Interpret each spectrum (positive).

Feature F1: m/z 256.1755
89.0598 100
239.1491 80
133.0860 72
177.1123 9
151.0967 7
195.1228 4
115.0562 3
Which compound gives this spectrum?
Main product ions: 239.1491 C10H23O6+, 177.1123 C8H17O4+, 89.0598 C4H9O2+. Best structure, with high confidence: pentaethylene glycol, OCCOCCOCCOCCOCCO (C10H22O6, [M+NH4]+). Elutes at 45 s.
Ranked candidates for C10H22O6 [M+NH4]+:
- pentaethylene glycol, OCCOCCOCCOCCOCCO, p=0.91
- something else, p=0.09

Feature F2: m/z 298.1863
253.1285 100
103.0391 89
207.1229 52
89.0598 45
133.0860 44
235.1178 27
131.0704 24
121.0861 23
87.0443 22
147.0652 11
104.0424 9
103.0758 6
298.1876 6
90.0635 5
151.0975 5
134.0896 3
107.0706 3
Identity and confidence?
Fragment formulas: 253.1285 C10H21O7+, 103.0391 C4H7O3+. Likely formula C12H24O7 ([M+NH4]+, ion C12H28NO7+). Elutes at 62 s.
Ranked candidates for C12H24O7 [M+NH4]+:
- CCOC(=O)COCCOCCOCCOCCO, p=0.48
- something else, p=0.52

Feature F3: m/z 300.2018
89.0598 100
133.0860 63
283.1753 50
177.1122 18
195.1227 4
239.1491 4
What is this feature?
Fragment formulas: 283.1753 C12H27O7+, 89.0598 C4H9O2+. Best structure, with high confidence: Hexaethylene glycol, OCCOCCOCCOCCOCCOCCO (C12H26O7, [M+NH4]+). Elutes at 43 s.
Ranked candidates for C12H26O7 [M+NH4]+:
- Hexaethylene glycol, OCCOCCOCCOCCOCCOCCO, p=0.95
- something else, p=0.05

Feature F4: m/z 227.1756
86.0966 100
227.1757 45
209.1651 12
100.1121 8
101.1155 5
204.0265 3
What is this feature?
Assigned ions: 209.1651 C12H21N2O+, 100.1121 C6H14N+, 86.0966 C5H12N+. Composition C12H23N2O2+; not identified further. Elutes at 127 s.

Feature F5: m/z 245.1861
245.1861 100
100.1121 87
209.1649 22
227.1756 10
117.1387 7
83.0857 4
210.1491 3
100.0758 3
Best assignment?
Fragment formulas: 227.1756 C12H23N2O2+, 209.1649 C12H21N2O+, 117.1387 C6H17N2+, 100.1121 C6H14N+. Likely formula C12H24N2O3 ([M+H]+, ion C12H25N2O3+). Elutes at 103 s.
Ranked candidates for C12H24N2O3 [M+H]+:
- 6-(6-aminohexylamino)-6-oxohexanoic acid, NCCCCCCNC(=O)CCCCC(=O)O (in silico), p=0.22
- something else, p=0.78

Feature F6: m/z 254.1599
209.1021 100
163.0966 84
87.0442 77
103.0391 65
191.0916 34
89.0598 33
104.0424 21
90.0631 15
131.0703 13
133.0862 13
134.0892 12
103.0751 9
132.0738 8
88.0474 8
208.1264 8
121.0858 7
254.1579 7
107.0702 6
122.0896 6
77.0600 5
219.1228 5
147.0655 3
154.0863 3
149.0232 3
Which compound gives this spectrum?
Peaks explained: 209.1021 C8H17O6+, 191.0916 C8H15O5+, 163.0966 C7H15O4+, 103.0391 C4H7O3+, 89.0598 C4H9O2+, 87.0442 C4H7O2+. Likely formula C10H20O6 ([M+NH4]+, ion C10H24NO6+). Elutes at 118 s.

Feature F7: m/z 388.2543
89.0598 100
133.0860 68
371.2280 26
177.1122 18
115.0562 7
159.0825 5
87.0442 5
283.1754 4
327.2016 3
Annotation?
Main product ions: 371.2280 C16H35O9+, 177.1122 C8H17O4+, 89.0598 C4H9O2+. Best structure, with high confidence: Octaethylene glycol, OCCOCCOCCOCCOCCOCCOCCOCCO (C16H34O9, [M+NH4]+). Elutes at 44 s.
Ranked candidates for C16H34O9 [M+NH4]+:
- Octaethylene glycol, OCCOCCOCCOCCOCCOCCOCCOCCO, p=0.90
- something else, p=0.10

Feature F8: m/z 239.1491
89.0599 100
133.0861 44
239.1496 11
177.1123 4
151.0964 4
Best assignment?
Peaks explained: 177.1123 C8H17O4+, 89.0599 C4H9O2+. Composition C10H23O6+; not identified further. Elutes at 83 s.

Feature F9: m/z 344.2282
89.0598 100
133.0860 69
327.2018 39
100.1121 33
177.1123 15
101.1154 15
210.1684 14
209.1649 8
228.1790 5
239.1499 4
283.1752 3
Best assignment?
Peaks explained: 327.2018 C14H31O8+, 177.1123 C8H17O4+, 89.0598 C4H9O2+. Composition C14H34NO8+; not identified further. Elutes at 92 s.

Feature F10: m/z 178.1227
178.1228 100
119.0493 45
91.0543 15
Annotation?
Composition C11H16NO+; not identified further. Elutes at 62 s.
Ranked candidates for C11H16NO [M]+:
- trimethyl(phenacyl)azanium, C[N+](C)(C)CC(=O)c1ccccc1, p=0.15
- (2-formylphenyl)methyl-trimethylazanium, C[N+](C)(C)Cc1ccccc1C=O, p=0.05
- something else, p=0.80

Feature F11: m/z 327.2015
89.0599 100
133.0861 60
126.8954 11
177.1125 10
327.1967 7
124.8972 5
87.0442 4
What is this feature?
Peaks explained: 177.1125 C8H17O4+, 89.0599 C4H9O2+. Best structure, with high confidence: heptaethylene glycol, OCCOCCOCCOCCOCCOCCOCCO (C14H30O8, [M+H]+). Likely class: Organooxygen compounds. Elutes at 45 s.
Ranked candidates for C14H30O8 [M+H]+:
- heptaethylene glycol, OCCOCCOCCOCCOCCOCCOCCO, p=0.97
- something else, p=0.03

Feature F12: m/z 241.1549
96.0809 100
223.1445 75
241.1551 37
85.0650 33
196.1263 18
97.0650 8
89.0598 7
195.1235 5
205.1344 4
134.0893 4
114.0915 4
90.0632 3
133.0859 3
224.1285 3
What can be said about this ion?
Main product ions: 223.1445 C12H19N2O2+, 205.1344 C12H17N2O+, 97.0650 C6H9O+, 96.0809 C6H10N+, 85.0650 C5H9O+. Composition C12H21N2O3+; not identified further. Elutes at 77 s.

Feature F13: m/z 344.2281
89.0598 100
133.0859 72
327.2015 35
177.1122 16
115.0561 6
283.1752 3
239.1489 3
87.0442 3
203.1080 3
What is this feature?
Fragment formulas: 327.2015 C14H31O8+, 177.1122 C8H17O4+, 89.0598 C4H9O2+. Best structure, with high confidence: heptaethylene glycol, OCCOCCOCCOCCOCCOCCOCCO (C14H30O8, [M+NH4]+). Elutes at 43 s.
Ranked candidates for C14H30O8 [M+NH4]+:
- heptaethylene glycol, OCCOCCOCCOCCOCCOCCOCCO, p=0.96
- something else, p=0.04

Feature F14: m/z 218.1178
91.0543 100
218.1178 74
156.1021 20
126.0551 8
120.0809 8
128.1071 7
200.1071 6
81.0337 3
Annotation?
Composition C13H16NO2+; not identified further. Elutes at 128 s.

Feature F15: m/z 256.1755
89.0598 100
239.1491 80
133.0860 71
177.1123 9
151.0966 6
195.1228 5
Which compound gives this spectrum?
Fragments: 239.1491 C10H23O6+, 195.1228 C8H19O5+, 177.1123 C8H17O4+, 151.0966 C6H15O4+, 89.0598 C4H9O2+. Best structure, with high confidence: pentaethylene glycol, OCCOCCOCCOCCOCCO (C10H22O6, [M+NH4]+). Elutes at 124 s.
Ranked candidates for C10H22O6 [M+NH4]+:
- pentaethylene glycol, OCCOCCOCCOCCOCCO, p=0.91
- something else, p=0.09

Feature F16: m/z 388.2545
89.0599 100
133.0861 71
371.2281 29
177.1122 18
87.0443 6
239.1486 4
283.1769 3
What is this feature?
Peaks explained: 371.2281 C16H35O9+, 177.1122 C8H17O4+, 89.0599 C4H9O2+, 87.0443 C4H7O2+. Best structure, with high confidence: Octaethylene glycol, OCCOCCOCCOCCOCCOCCOCCOCCO (C16H34O9, [M+NH4]+). Elutes at 78 s.
Ranked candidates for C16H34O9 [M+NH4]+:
- Octaethylene glycol, OCCOCCOCCOCCOCCOCCOCCOCCO, p=0.91
- something else, p=0.09

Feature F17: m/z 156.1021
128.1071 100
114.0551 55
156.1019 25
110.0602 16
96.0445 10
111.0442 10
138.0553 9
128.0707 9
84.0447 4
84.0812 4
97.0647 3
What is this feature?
Fragment formulas: 128.1071 C7H14NO+, 114.0551 C5H8NO2+, 110.0602 C6H8NO+, 96.0445 C5H6NO+. Composition C8H14NO2+; not identified further. Elutes at 114 s.

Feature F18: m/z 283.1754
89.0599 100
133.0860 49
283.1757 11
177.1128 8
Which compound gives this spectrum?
Fragments: 177.1128 C8H17O4+, 89.0599 C4H9O2+. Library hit: Hexaethylene glycol; C12H26O7; [M+H]+; C(COCCO)OCCOCCOCCOCCO. Elutes at 68 s.

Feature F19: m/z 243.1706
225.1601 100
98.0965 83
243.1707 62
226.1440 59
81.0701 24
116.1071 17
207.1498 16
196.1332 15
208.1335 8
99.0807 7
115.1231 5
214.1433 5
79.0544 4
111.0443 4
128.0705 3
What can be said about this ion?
Fragment formulas: 226.1440 C12H20NO3+, 225.1601 C12H21N2O2+, 98.0965 C6H12N+, 81.0701 C6H9+. Composition C12H23N2O3+; not identified further. Elutes at 61 s.

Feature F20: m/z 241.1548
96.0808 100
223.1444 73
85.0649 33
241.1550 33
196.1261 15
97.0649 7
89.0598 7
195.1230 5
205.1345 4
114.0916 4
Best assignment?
Fragments: 223.1444 C12H19N2O2+, 96.0808 C6H10N+. Composition C12H21N2O3+; not identified further. Elutes at 99 s.

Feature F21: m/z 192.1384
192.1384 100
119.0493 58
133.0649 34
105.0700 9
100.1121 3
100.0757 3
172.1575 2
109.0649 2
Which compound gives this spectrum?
Peaks explained: 133.0649 C9H9O+, 119.0493 C8H7O+, 105.0700 C8H9+. Composition C12H18NO+; not identified further. Elutes at 98 s.

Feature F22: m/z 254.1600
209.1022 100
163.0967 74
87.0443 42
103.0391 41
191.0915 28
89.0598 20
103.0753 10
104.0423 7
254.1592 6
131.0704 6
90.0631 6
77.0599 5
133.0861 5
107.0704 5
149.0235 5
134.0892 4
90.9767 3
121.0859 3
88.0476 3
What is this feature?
Fragments: 209.1022 C8H17O6+, 191.0915 C8H15O5+, 163.0967 C7H15O4+, 103.0391 C4H7O3+, 89.0598 C4H9O2+, 87.0443 C4H7O2+. Likely formula C10H20O6 ([M+NH4]+, ion C10H24NO6+). Elutes at 87 s.
Ranked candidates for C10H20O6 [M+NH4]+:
- ethyl 2-[2-[2-(2-hydroxyethoxy)ethoxy]ethoxy]acetate, CCOC(=O)COCCOCCOCCO, p=0.23
- something else, p=0.77

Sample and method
Source given for the study: environmental samples
MS platform: Q Exactive
Study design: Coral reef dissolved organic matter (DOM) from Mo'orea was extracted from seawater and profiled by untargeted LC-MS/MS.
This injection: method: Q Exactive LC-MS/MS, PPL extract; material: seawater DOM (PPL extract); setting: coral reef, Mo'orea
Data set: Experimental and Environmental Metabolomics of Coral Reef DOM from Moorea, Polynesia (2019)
